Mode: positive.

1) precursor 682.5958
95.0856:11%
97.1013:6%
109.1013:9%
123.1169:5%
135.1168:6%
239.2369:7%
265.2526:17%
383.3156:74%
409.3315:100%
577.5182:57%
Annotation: Likely formula C41H76O6 ([M+NH4]+, ion C41H80NO6+). (p = 0.96). RT 64.9 min.
Peak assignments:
- 95.0856 = C7H11+
- 97.1013 = C7H13+
- 109.1013 = C8H13+
- 123.1169 = C9H15+
- 135.1168 = C10H15+
- 239.2369 = C16H31O+
- 265.2526 = C18H33O+
- 383.3156 = C23H43O4+
- 409.3315 = C25H45O4+
- 577.5182 = C37H69O4+

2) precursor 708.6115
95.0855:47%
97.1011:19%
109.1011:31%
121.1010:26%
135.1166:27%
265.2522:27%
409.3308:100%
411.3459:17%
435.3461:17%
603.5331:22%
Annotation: Likely formula C43H78O6 ([M+NH4]+, ion C43H82NO6+). (p = 0.95). RT 65.1 min.
Peak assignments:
- 95.0855 = C7H11+
- 97.1011 = C7H13+
- 109.1011 = C8H13+
- 121.1010 = C9H13+
- 135.1166 = C10H15+
- 265.2522 = C18H33O+
- 409.3308 = C25H45O4+
- 411.3459 = C25H47O4+
- 435.3461 = C27H47O4+
- 603.5331 = C39H71O4+

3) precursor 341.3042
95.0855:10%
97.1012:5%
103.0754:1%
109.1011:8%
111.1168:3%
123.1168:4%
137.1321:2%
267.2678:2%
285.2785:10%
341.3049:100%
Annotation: Best ion formula, uncertain: C21H41O3+. (p = 0.80). RT 65.1 min.
Peak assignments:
- 95.0855 = C7H11+
- 97.1012 = C7H13+
- 103.0754 = C5H11O2+
- 109.1011 = C8H13+
- 111.1168 = C8H15+
- 123.1168 = C9H15+
- 137.1321 = C10H17+
- 267.2678 = C18H35O+ (C3H6O2 lost)
- 285.2785 = C18H37O2+ (C3H4O lost)
- 341.3049 = C21H41O3+ precursor

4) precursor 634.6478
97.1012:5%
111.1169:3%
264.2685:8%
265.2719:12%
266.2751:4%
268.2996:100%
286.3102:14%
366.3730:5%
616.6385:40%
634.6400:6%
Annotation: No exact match. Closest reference: Cer 42:2;O2 ([M+H-H2O]+ 630.6184), shifted by +4.0313 (+H4). That gives C42H84NO2+. Reads as four more hydrogens. The link is tentative. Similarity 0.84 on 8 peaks. RT 65.5 min.
Peak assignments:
- 264.2685 = C18H34N+
- 268.2996 = C18H38N+
- 286.3102 = C18H40NO+
- 616.6385 = C42H82NO+ (H2O lost)

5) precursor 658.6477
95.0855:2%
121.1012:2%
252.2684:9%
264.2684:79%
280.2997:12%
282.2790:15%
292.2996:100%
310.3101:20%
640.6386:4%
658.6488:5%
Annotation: Lipid: Cer 44:2;O2 (C44H85NO3, [M+H-H2O]+). Sum composition; the individual chains are not resolved. RT 65.5 min.
Peak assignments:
- 252.2684 = C17H34N+
- 264.2684 = C18H34N+
- 280.2997 = C19H38N+
- 282.2790 = C18H36NO+
- 292.2996 = C20H38N+
- 310.3101 = C20H40NO+
- 658.6488 = C44H84NO2+ precursor

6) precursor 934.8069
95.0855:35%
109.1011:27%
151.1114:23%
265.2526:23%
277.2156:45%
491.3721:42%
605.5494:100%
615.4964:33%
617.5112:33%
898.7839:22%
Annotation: Composition C57H108NO8+; not identified further. Likely class: Glycerolipids. (p = 0.91). RT 65.7 min.
Peak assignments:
- 95.0855 = C7H11+
- 109.1011 = C8H13+
- 151.1114 = C10H15O+
- 265.2526 = C18H33O+
- 277.2156 = C18H29O2+
- 491.3721 = C30H51O5+
- 605.5494 = C39H73O4+
- 617.5112 = C39H69O5+
- 898.7839 = C57H104NO6+ (2 H2O lost)

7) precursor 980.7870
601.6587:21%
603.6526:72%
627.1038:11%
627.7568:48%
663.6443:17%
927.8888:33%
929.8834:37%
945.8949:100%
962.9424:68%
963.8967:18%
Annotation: Unassigned. RT 65.9 min.

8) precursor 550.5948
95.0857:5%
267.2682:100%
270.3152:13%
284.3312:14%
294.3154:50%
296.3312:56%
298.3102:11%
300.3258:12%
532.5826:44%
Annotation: Composition C37H76NO+; not identified further. (p = 0.95). RT 67.0 min.
Peak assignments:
- 95.0857 = C7H11+
- 267.2682 = C18H35O+
- 270.3152 = C18H40N+
- 284.3312 = C19H42N+
- 294.3154 = C20H40N+
- 296.3312 = C20H42N+
- 298.3102 = C19H40NO+
- 300.3258 = C19H42NO+
- 532.5826 = C37H74N+ (H2O lost)

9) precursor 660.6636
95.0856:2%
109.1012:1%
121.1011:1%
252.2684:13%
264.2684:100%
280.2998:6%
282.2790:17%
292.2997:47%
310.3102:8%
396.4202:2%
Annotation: Cer 44:1;O2, C44H87NO3, [M+H-H2O]+; ceramide by its class-specific fragments. RT 67.1 min.
Peak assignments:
- 252.2684 = C17H34N+
- 264.2684 = C18H34N+
- 280.2998 = C19H38N+
- 282.2790 = C18H36NO+
- 292.2997 = C20H38N+
- 310.3102 = C20H40NO+

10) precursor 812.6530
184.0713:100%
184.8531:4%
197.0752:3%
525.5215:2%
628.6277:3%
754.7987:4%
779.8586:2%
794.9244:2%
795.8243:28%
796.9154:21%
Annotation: Level 4: C47H91NO7P+. RT 67.6 min.

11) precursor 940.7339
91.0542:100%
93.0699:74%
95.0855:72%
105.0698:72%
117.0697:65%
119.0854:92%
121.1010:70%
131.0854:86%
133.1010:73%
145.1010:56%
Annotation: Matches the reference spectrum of TG 58:12: C61H94O6, ion [M+NH4]+. Class: triacylglycerol. RT 67.6 min.
Peak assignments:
- 91.0542 = C7H7+
- 93.0699 = C7H9+
- 95.0855 = C7H11+
- 105.0698 = C8H9+
- 117.0697 = C9H9+
- 119.0854 = C9H11+
- 121.1010 = C9H13+
- 131.0854 = C10H11+
- 133.1010 = C10H13+
- 145.1010 = C11H13+

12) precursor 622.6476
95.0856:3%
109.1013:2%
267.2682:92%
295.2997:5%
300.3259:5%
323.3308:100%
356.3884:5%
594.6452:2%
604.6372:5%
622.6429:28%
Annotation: Best ion formula, uncertain: C41H84NO2+. (p = 0.86). RT 67.7 min.
Peak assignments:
- 267.2682 = C18H35O+
- 295.2997 = C20H39O+
- 300.3259 = C19H42NO+
- 323.3308 = C22H43O+
- 356.3884 = C23H50NO+
- 604.6372 = C41H82NO+ (H2O lost)
- 622.6429 = C41H84NO2+ precursor

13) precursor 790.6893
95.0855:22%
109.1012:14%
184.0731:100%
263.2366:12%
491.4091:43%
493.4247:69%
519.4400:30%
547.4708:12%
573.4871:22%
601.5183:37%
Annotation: Lipid: TG 46:3 (C49H88O6, [M+NH4]+). RT 67.8 min.
Peak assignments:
- 95.0855 = C7H11+
- 109.1012 = C8H13+
- 263.2366 = C18H31O+
- 491.4091 = C31H55O4+
- 493.4247 = C31H57O4+
- 519.4400 = C33H59O4+
- 547.4708 = C35H63O4+
- 573.4871 = C37H65O4+
- 601.5183 = C39H69O4+

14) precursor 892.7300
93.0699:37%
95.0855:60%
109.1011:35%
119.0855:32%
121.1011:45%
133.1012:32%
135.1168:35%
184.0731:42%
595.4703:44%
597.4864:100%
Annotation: Precursor ion composition C57H98NO6+; no structure assigned. RT 67.8 min.
Peak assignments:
- 93.0699 = C7H9+
- 95.0855 = C7H11+
- 109.1011 = C8H13+
- 119.0855 = C9H11+
- 121.1011 = C9H13+
- 133.1012 = C10H13+
- 135.1168 = C10H15+
- 184.0731 = C9H12O4+•
- 595.4703 = C39H63O4+
- 597.4864 = C39H65O4+

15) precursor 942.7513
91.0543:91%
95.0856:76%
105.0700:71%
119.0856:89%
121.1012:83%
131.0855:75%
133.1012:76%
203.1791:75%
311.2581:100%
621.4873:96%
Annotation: Lipid: TG 58:11 (C61H96O6, [M+NH4]+). RT 68.4 min.
Peak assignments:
- 91.0543 = C7H7+
- 95.0856 = C7H11+
- 105.0700 = C8H9+
- 119.0856 = C9H11+
- 121.1012 = C9H13+
- 131.0855 = C10H11+
- 133.1012 = C10H13+
- 203.1791 = C15H23+
- 311.2581 = C19H35O3+
- 621.4873 = C41H65O4+

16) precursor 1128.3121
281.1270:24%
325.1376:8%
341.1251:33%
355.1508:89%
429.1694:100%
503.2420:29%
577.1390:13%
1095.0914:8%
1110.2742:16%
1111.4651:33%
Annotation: Unassigned. RT 68.9 min.

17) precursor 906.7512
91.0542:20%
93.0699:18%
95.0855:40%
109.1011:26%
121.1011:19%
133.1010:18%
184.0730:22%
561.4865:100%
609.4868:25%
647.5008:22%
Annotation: Level 3: TG 55:8 | C58H96O6 | [M+NH4]+. RT 69.0 min.
Peak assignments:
- 91.0542 = C7H7+
- 93.0699 = C7H9+
- 95.0855 = C7H11+
- 109.1011 = C8H13+
- 121.1011 = C9H13+
- 133.1010 = C10H13+
- 561.4865 = C36H65O4+
- 609.4868 = C40H65O4+
- 647.5008 = C43H67O4+

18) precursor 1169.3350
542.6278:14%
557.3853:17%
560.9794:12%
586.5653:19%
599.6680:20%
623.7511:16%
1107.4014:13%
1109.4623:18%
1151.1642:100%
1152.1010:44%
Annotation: Not annotated. RT 69.1 min.

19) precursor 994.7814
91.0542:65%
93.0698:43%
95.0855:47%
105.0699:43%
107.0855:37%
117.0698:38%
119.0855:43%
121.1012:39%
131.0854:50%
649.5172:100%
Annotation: triacylglycerol; TG 62:13; C65H100O6; [M+NH4]+. Sum composition; the individual chains are not resolved. RT 69.2 min.
Peak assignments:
- 91.0542 = C7H7+
- 93.0698 = C7H9+
- 95.0855 = C7H11+
- 105.0699 = C8H9+
- 107.0855 = C8H11+
- 117.0698 = C9H9+
- 119.0855 = C9H11+
- 121.1012 = C9H13+
- 131.0854 = C10H11+
- 649.5172 = C43H69O4+

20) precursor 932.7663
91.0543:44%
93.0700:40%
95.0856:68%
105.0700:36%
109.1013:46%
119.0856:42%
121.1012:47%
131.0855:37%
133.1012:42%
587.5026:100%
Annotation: Lipid: TG 57:9 (C60H98O6, [M+NH4]+). RT 69.2 min.
Peak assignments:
- 91.0543 = C7H7+
- 93.0700 = C7H9+
- 95.0856 = C7H11+
- 105.0700 = C8H9+
- 109.1013 = C8H13+
- 119.0856 = C9H11+
- 121.1012 = C9H13+
- 131.0855 = C10H11+
- 133.1012 = C10H13+
- 587.5026 = C38H67O4+

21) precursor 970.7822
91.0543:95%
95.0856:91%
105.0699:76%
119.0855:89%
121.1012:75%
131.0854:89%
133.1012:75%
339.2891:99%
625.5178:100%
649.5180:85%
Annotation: Lipid: TG 60:11 (C63H100O6, [M+NH4]+). Sum composition; the individual chains are not resolved. RT 69.4 min.
Peak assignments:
- 91.0543 = C7H7+
- 95.0856 = C7H11+
- 105.0699 = C8H9+
- 119.0855 = C9H11+
- 121.1012 = C9H13+
- 131.0854 = C10H11+
- 133.1012 = C10H13+
- 339.2891 = C21H39O3+
- 625.5178 = C41H69O4+
- 649.5180 = C43H69O4+

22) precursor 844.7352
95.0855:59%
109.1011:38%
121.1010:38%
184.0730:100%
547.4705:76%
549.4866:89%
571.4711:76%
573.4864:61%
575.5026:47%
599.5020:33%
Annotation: Level 3: TG 50:4 | C53H94O6 | [M+NH4]+. RT 69.4 min.
Peak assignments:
- 95.0855 = C7H11+
- 109.1011 = C8H13+
- 121.1010 = C9H13+
- 547.4705 = C35H63O4+
- 549.4866 = C35H65O4+
- 571.4711 = C37H63O4+
- 573.4864 = C37H65O4+
- 575.5026 = C37H67O4+
- 599.5020 = C39H67O4+

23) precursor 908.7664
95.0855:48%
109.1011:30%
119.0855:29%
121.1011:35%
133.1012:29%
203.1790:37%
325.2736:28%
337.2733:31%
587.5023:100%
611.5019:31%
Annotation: [M+NH4]+ of TG 55:7, C58H98O6 (rule-based lipid annotation). RT 69.4 min.
Peak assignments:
- 95.0855 = C7H11+
- 109.1011 = C8H13+
- 119.0855 = C9H11+
- 121.1011 = C9H13+
- 133.1012 = C10H13+
- 203.1790 = C15H23+
- 325.2736 = C20H37O3+
- 337.2733 = C21H37O3+
- 587.5023 = C38H67O4+
- 611.5019 = C40H67O4+

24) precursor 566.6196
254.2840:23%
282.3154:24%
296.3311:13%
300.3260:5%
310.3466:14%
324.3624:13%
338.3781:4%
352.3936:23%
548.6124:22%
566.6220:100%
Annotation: Likely formula C38H79NO ([M+H]+, ion C38H80NO+). (p = 0.95). RT 69.5 min.
Peak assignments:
- 254.2840 = C17H36N+
- 282.3154 = C19H40N+
- 296.3311 = C20H42N+
- 300.3260 = C19H42NO+
- 310.3466 = C21H44N+
- 324.3624 = C22H46N+
- 338.3781 = C23H48N+
- 352.3936 = C24H50N+
- 548.6124 = C38H78N+ (H2O lost)
- 566.6220 = C38H80NO+ precursor

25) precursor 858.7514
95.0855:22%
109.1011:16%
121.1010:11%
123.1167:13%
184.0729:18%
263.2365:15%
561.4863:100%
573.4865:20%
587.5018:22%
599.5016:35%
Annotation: [M+NH4]+ of TG 51:4, C54H96O6 (rule-based lipid annotation). RT 69.5 min.
Peak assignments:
- 95.0855 = C7H11+
- 109.1011 = C8H13+
- 121.1010 = C9H13+
- 123.1167 = C9H15+
- 263.2365 = C18H31O+
- 561.4863 = C36H65O4+
- 573.4865 = C37H65O4+
- 587.5018 = C38H67O4+
- 599.5016 = C39H67O4+

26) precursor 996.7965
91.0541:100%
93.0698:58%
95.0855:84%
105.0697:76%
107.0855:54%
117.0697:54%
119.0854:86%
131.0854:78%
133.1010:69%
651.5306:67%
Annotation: Best ion formula, uncertain: C65H106NO6+. RT 69.6 min.
Peak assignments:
- 91.0541 = C7H7+
- 93.0698 = C7H9+
- 95.0855 = C7H11+
- 105.0697 = C8H9+
- 107.0855 = C8H11+
- 117.0697 = C9H9+
- 119.0854 = C9H11+
- 131.0854 = C10H11+
- 133.1010 = C10H13+
- 651.5306 = C43H71O4+

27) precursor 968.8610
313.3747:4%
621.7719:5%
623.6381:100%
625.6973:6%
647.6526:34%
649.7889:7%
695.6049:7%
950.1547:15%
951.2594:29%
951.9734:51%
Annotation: Composition C62H114NO6+; not identified further. Likely class: Glycerolipids. (p = 0.91). RT 70.1 min.
Peak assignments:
- 647.6526 = C47H83+

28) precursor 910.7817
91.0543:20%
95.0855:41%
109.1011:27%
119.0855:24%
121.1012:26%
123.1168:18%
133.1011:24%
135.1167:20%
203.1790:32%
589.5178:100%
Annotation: [M+NH4]+ of TG 55:6, C58H100O6 (rule-based lipid annotation). RT 70.2 min.
Peak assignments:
- 91.0543 = C7H7+
- 95.0855 = C7H11+
- 109.1011 = C8H13+
- 119.0855 = C9H11+
- 121.1012 = C9H13+
- 123.1168 = C9H15+
- 133.1011 = C10H13+
- 135.1167 = C10H15+
- 203.1790 = C15H23+
- 589.5178 = C38H69O4+

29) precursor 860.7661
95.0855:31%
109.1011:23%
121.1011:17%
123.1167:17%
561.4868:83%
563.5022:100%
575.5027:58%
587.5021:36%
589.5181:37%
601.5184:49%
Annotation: Lipid: TG 51:3 (C54H98O6, [M+NH4]+). RT 70.2 min.
Peak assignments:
- 95.0855 = C7H11+
- 109.1011 = C8H13+
- 121.1011 = C9H13+
- 123.1167 = C9H15+
- 561.4868 = C36H65O4+
- 563.5022 = C36H67O4+
- 575.5027 = C37H67O4+
- 587.5021 = C38H67O4+
- 589.5181 = C38H69O4+
- 601.5184 = C39H69O4+

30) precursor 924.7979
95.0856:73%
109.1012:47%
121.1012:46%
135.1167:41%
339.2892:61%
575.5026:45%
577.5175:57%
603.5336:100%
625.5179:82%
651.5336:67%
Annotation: triacylglycerol; TG 56:6; C59H102O6; [M+NH4]+. RT 70.5 min.
Peak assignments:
- 95.0856 = C7H11+
- 109.1012 = C8H13+
- 121.1012 = C9H13+
- 135.1167 = C10H15+
- 339.2892 = C21H39O3+
- 575.5026 = C37H67O4+
- 577.5175 = C37H69O4+
- 603.5336 = C39H71O4+
- 625.5179 = C41H69O4+
- 651.5336 = C43H71O4+

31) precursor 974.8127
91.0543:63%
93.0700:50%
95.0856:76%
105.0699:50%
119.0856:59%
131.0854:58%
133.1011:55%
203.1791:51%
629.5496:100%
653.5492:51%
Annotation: [M+NH4]+ of TG 60:9, C63H104O6 (rule-based lipid annotation). RT 70.6 min.
Peak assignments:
- 91.0543 = C7H7+
- 93.0700 = C7H9+
- 95.0856 = C7H11+
- 105.0699 = C8H9+
- 119.0856 = C9H11+
- 131.0854 = C10H11+
- 133.1011 = C10H13+
- 203.1791 = C15H23+
- 629.5496 = C41H73O4+
- 653.5492 = C43H73O4+

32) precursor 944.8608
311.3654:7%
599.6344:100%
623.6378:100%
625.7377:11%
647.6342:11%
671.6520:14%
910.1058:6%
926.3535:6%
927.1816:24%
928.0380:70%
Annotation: Composition C60H114NO6+; not identified further. Likely class: Glycerolipids. (p = 0.91). RT 70.7 min.
Peak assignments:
- 311.3654 = C22H47+
- 647.6342 = C43H83O3+
- 671.6520 = C42H87O5+

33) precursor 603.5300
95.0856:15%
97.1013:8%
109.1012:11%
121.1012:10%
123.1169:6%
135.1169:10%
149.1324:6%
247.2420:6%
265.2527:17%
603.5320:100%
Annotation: Composition C39H71O4+; not identified further. Likely class: Glycerolipids. (p = 1.00). RT 70.7 min.
Peak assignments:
- 95.0856 = C7H11+
- 97.1013 = C7H13+
- 109.1012 = C8H13+
- 121.1012 = C9H13+
- 123.1169 = C9H15+
- 135.1169 = C10H15+
- 149.1324 = C11H17+
- 247.2420 = C18H31+
- 265.2527 = C18H33O+
- 603.5320 = C39H71O4+ precursor

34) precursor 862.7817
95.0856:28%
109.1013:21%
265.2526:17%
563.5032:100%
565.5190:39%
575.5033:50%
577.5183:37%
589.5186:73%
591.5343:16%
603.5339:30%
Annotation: Level 3: TG 51:2 | C54H100O6 | [M+NH4]+. RT 70.9 min.
Peak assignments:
- 95.0856 = C7H11+
- 109.1013 = C8H13+
- 265.2526 = C18H33O+
- 563.5032 = C36H67O4+
- 565.5190 = C36H69O4+
- 575.5033 = C37H67O4+
- 577.5183 = C37H69O4+
- 589.5186 = C38H69O4+
- 591.5343 = C38H71O4+
- 603.5339 = C39H71O4+

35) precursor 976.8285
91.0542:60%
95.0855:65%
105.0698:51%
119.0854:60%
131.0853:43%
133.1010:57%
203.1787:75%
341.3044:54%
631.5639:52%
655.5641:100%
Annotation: [M+NH4]+ of TG 60:8, C63H106O6 (rule-based lipid annotation). Only the total of carbons and double bonds is known. RT 71.2 min.
Peak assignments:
- 91.0542 = C7H7+
- 95.0855 = C7H11+
- 105.0698 = C8H9+
- 119.0854 = C9H11+
- 131.0853 = C10H11+
- 133.1010 = C10H13+
- 203.1787 = C15H23+
- 341.3044 = C21H41O3+
- 631.5639 = C41H75O4+
- 655.5641 = C43H75O4+

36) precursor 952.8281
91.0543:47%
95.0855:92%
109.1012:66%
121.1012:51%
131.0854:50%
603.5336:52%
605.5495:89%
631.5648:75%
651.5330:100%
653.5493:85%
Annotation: triacylglycerol; TG 58:6; C61H106O6; [M+NH4]+. RT 71.4 min.
Peak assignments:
- 91.0543 = C7H7+
- 95.0855 = C7H11+
- 109.1012 = C8H13+
- 121.1012 = C9H13+
- 131.0854 = C10H11+
- 603.5336 = C39H71O4+
- 605.5495 = C39H73O4+
- 631.5648 = C41H75O4+
- 651.5330 = C43H71O4+
- 653.5493 = C43H73O4+

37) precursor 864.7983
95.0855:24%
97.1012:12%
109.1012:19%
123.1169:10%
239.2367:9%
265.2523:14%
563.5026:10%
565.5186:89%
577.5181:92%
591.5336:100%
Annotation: triacylglycerol; TG 51:1; C54H102O6; [M+NH4]+. Only the total of carbons and double bonds is known. RT 71.6 min.
Peak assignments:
- 95.0855 = C7H11+
- 97.1012 = C7H13+
- 109.1012 = C8H13+
- 123.1169 = C9H15+
- 239.2367 = C16H31O+
- 265.2523 = C18H33O+
- 563.5026 = C36H67O4+
- 565.5186 = C36H69O4+
- 577.5181 = C37H69O4+
- 591.5336 = C38H71O4+

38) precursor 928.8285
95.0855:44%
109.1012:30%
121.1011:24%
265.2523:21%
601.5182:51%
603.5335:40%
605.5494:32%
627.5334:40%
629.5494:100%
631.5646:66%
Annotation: Lipid: TG 56:4 (C59H106O6, [M+NH4]+). Only the total of carbons and double bonds is known. RT 71.6 min.
Peak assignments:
- 95.0855 = C7H11+
- 109.1012 = C8H13+
- 121.1011 = C9H13+
- 265.2523 = C18H33O+
- 601.5182 = C39H69O4+
- 603.5335 = C39H71O4+
- 605.5494 = C39H73O4+
- 627.5334 = C41H71O4+
- 629.5494 = C41H73O4+
- 631.5646 = C41H75O4+

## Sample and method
Organism or sample type: Mus musculus; MERS coronavirus
MS platform: LTQ Orbitrap Velos
Dose: 5x10^6 pfu
Strain: C57BL/6J-hDPP4
Method: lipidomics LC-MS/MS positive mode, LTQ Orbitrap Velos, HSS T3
Time: day 4
Treatment: icMERS-CoV MA1 infection, 5x10^6 pfu
Material: lung
Project: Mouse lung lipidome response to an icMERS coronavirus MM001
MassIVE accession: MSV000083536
